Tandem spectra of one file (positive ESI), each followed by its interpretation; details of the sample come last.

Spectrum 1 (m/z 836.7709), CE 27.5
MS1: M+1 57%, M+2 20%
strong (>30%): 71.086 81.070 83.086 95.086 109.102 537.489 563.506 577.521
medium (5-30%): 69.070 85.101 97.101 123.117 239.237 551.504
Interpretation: [M+NH4]+ of TG 49:1, C52H98O6 (rule-based lipid annotation). Sum composition; the individual chains are not resolved. Elutes at 20.9 min.

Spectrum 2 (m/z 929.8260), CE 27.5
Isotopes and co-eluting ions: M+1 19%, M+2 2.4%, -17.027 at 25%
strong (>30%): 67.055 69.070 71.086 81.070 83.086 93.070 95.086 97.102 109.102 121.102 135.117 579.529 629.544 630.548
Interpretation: Composition C58H109N2O6+; not identified further. Another ion of the same compound would help confirm this. Elutes at 20.9 min.

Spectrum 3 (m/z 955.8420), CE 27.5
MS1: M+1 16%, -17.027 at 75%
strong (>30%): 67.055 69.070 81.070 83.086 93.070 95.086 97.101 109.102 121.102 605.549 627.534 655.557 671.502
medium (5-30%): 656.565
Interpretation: Composition C60H111N2O6+; not identified further. Another ion of the same compound would help confirm this. Elutes at 20.9 min.

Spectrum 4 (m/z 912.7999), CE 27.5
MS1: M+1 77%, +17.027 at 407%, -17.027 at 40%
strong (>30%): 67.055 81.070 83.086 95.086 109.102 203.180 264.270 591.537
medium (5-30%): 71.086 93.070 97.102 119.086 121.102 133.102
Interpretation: Assigned ions: 591.537 C38H71O4+, 264.270 C18H34N+, 203.180 C15H23+, 109.102 C8H13+, 95.086 C7H11+, 81.070 C6H9+. Composition C58H106NO6+; not identified further. Elutes at 20.9 min.

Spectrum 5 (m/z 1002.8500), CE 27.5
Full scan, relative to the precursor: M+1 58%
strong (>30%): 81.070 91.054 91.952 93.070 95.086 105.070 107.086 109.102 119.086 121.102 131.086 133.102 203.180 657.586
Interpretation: Likely formula C65H108O6 ([M+NH4]+, ion C65H112NO6+). Elutes at 20.9 min.

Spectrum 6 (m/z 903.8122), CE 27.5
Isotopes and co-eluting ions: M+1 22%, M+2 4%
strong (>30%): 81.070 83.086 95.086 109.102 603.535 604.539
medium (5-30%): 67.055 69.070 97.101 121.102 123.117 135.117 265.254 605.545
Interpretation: Composition C56H107N2O6+; not identified further. Another ion of the same compound would help confirm this. Elutes at 21.0 min.

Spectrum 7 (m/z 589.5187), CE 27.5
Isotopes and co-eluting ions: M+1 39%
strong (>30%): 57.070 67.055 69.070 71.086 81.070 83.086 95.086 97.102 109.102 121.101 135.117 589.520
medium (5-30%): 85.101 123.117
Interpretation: Composition C38H69O4+; not identified further. Elutes at 21.0 min.

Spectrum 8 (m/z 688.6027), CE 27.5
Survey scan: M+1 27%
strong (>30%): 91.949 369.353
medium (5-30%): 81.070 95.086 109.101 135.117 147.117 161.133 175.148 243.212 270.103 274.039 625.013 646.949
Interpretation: Lipid: CE 20:5 (C47H74O2, [M+NH4]+). Double-bond position and branching are not determined. Elutes at 21.0 min.

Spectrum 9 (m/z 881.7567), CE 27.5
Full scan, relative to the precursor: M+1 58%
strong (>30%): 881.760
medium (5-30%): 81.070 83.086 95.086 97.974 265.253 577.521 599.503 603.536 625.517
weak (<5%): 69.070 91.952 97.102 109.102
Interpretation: Main product ions: 625.517 C39H70NaO4+, 109.102 C8H13+, 97.102 C7H13+, 95.086 C7H11+, 83.086 C6H11+, 81.070 C6H9+. Likely formula C55H102O6 ([M+Na]+, ion C55H102NaO6+). Elutes at 21.0 min.

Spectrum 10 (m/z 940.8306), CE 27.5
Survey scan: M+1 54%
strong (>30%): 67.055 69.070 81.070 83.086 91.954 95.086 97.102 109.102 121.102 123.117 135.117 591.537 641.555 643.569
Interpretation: Main product ions: 109.102 C8H13+, 97.102 C7H13+, 95.086 C7H11+, 83.086 C6H11+, 81.070 C6H9+, 67.055 C5H7+. triacylglycerol; TG 57:5; C60H106O6; [M+NH4]+. Elutes at 21.1 min.

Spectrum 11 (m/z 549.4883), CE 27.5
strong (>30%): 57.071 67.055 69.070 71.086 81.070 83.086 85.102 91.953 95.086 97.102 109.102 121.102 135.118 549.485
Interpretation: Likely formula C35H66O5 ([M+H-H2O]+, ion C35H65O4+). Elutes at 21.1 min.

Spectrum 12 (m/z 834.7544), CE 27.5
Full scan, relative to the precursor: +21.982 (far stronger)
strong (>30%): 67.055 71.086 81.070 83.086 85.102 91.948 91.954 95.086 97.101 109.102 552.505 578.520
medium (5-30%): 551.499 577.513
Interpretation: Composition C52H100NO6+; not identified further. Elutes at 21.1 min.

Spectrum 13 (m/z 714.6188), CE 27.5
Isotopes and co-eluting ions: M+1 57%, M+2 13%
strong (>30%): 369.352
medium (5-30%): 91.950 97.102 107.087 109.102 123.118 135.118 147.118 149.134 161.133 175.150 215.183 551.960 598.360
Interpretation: Assigned ions: 369.352 C27H45+, 147.118 C11H15+. CE 22:6, C49H76O2, [M+NH4]+; cholesteryl ester by its class-specific fragments. Elutes at 21.1 min.

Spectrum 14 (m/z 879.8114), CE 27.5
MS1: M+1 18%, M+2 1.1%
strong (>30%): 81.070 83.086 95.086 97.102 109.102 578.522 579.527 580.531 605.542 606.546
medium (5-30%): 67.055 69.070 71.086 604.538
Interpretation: Composition C54H107N2O6+; not identified further. Another ion of the same compound would help confirm this. Elutes at 21.2 min.

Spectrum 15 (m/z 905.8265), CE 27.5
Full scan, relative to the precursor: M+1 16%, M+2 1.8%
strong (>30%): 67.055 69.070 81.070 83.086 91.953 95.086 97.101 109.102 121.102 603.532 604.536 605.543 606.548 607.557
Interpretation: Composition C56H109N2O6+; not identified further. Another ion of the same compound would help confirm this. Elutes at 21.2 min.

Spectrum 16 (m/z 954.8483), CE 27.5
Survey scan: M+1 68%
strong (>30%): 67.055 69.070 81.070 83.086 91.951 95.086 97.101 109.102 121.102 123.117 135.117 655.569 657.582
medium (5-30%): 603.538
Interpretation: Assigned ions: 95.086 C7H11+, 81.070 C6H9+. Lipid: TG 58:5 (C61H108O6, [M+NH4]+). Elutes at 21.2 min.

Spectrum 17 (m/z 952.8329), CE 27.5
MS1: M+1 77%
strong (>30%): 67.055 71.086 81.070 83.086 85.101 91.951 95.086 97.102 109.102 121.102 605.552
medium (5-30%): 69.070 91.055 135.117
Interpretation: [M+NH4]+ of TG 58:6, C61H106O6 (rule-based lipid annotation). Only the total of carbons and double bonds is known. Elutes at 21.2 min.

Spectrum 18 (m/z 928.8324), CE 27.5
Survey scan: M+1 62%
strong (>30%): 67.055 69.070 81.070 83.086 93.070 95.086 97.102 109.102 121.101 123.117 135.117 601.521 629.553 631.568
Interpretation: [M+NH4]+ of TG 56:4, C59H106O6 (rule-based lipid annotation). Only the total of carbons and double bonds is known. Elutes at 21.2 min.

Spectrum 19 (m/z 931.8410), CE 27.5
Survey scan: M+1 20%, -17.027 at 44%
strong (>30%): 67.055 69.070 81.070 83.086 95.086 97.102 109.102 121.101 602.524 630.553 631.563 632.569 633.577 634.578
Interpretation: Composition C58H111N2O6+; not identified further. Another ion of the same compound would help confirm this. Elutes at 21.2 min.

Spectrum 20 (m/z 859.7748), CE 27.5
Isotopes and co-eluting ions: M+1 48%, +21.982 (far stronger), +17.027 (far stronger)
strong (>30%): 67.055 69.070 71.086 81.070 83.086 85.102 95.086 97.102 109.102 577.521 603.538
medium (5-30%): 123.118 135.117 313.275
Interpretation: Likely formula C55H102O6 ([M+H]+, ion C55H103O6+). Elutes at 21.2 min.

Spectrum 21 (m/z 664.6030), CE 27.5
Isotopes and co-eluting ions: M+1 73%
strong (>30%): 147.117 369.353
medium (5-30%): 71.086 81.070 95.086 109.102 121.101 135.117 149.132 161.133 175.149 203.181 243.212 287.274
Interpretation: Fragments are those of a cholesteryl ester. Mass fits CE 18:3, C45H74O2, as [M+NH4]+. Elutes at 21.3 min.

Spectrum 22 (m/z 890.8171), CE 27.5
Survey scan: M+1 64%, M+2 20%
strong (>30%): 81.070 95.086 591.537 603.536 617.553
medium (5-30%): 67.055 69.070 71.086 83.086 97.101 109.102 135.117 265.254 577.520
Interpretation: triacylglycerol; TG 53:2; C56H104O6; [M+NH4]+. Only the total of carbons and double bonds is known. Elutes at 21.3 min.

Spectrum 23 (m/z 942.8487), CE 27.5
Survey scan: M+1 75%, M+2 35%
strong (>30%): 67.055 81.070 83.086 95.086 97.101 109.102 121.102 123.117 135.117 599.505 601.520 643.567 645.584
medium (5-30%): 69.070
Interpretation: Fragment formulas: 645.584 C42H77O4+, 95.086 C7H11+. triacylglycerol; TG 57:4; C60H108O6; [M+NH4]+. Only the total of carbons and double bonds is known. Elutes at 21.3 min.

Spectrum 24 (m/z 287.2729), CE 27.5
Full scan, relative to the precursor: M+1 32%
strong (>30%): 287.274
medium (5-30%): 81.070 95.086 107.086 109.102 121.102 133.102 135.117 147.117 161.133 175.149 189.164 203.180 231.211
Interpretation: Fragment formulas: 175.149 C13H19+, 135.117 C10H15+, 95.086 C7H11+. Composition C21H35+; not identified further. Elutes at 21.3 min.

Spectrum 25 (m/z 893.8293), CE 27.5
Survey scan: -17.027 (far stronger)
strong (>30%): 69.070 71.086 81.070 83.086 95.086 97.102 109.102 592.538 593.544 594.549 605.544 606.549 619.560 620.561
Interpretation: Fragment formulas: 594.549 C37H72NO4+, 109.102 C8H13+, 97.102 C7H13+, 95.086 C7H11+, 83.086 C6H11+, 81.070 C6H9+. Formula C55H105NO6 ([M+NH4]+), rings plus double bonds: 4. No structure assigned. Elutes at 21.3 min.

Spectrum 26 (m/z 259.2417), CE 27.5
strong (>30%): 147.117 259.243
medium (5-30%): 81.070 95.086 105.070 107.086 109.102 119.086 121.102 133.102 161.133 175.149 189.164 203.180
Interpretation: Composition C19H31+; not identified further. Elutes at 21.3 min.

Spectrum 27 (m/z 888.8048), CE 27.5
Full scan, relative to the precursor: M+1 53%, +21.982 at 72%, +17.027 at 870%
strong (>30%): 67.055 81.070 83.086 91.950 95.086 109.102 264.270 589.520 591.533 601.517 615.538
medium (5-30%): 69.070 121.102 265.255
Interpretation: Main product ions: 589.520 C38H69O4+, 264.270 C18H34N+, 95.086 C7H11+. Composition C56H106NO6+; not identified further. Elutes at 21.3 min.

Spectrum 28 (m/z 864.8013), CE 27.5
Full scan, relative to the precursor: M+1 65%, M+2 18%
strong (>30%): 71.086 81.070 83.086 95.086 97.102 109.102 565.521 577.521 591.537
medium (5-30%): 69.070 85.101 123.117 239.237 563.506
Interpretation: triacylglycerol; TG 51:1; C54H102O6; [M+NH4]+. Elutes at 21.3 min.

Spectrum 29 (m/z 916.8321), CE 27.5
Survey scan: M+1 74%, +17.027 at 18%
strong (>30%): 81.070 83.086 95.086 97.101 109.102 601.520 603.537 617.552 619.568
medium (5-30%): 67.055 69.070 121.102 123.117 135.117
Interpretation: Main product ions: 619.568 C40H75O4+, 617.552 C40H73O4+, 95.086 C7H11+. Level 3: TG 55:3 | C58H106O6 | [M+NH4]+. Only the total of carbons and double bonds is known. Elutes at 21.3 min.

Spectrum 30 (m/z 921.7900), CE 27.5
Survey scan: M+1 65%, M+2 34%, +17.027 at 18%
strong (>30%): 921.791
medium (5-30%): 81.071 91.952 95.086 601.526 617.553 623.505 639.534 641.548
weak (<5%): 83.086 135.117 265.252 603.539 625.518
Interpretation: Ion formula probably C58H106NaO6+. Elutes at 21.3 min.

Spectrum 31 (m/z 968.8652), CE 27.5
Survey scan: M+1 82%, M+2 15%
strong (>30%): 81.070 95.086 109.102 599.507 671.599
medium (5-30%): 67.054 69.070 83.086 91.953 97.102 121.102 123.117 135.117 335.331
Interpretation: [M+NH4]+ of TG 59:5, C62H110O6 (rule-based lipid annotation). Sum composition; the individual chains are not resolved. Elutes at 21.3 min.

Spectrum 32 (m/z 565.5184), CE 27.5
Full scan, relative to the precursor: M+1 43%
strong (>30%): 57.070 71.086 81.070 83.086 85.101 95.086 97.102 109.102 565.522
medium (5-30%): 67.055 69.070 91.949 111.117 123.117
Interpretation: Composition C36H69O4+; not identified further. Possibly an in-source product of scan 28. Elutes at 21.3 min.

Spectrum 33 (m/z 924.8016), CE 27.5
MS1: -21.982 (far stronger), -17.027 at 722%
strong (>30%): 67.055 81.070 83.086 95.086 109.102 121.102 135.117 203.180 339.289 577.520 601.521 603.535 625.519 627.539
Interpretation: Fragment formulas: 625.519 C41H69O4+, 603.535 C39H71O4+, 577.520 C37H69O4+, 121.102 C9H13+, 95.086 C7H11+, 81.070 C6H9+. Composition C59H106NO6+; not identified further. Likely class: Glycerolipids. Elutes at 21.3 min.

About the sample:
Organism or sample type: Mus musculus
Acquired on: Thermo Q Exactive Orbitrap
Material: blood plasma
Medium: control diet
Treatment: vehicle
This injection: chromatography: Reversed phase; Thermo Acclaim C30 (150 x 2.1mm,3um); diet: ctrl
Study: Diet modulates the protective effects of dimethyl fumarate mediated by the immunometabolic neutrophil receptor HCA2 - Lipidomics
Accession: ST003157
